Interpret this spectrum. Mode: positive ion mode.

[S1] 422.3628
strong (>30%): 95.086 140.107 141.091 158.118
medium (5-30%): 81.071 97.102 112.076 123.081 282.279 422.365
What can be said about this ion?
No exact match. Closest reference: FA 18:1 amide of gamma-aminobutyric acid ([M+H]+ 368.3159), shifted by +54.0470 (+C4H6). Formula C26H47NO3, [M+H]+. Treat the relationship as a lead only. Retention time: 11.4 min.
Peak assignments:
- 422.365 C26H48NO3+ precursor
- 158.118 C8H16NO2+
- 141.091 C8H13O2+
- 140.107 C8H14NO+
- 97.102 C7H13+
- 95.086 C7H11+
- 81.071 C6H9+

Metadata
Source given for the study: environmental samples
Mass spectrometer: Q Exactive
Preparation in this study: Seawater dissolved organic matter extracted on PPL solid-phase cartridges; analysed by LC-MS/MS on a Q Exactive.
Setting: coastal survey (MBHUI)
Material: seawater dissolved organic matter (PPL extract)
Extract: PPL solid phase extraction
Project: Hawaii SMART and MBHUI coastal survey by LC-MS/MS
Keywords: DOM, Hawaii, Non-targeted LC-MS/MS
Accession: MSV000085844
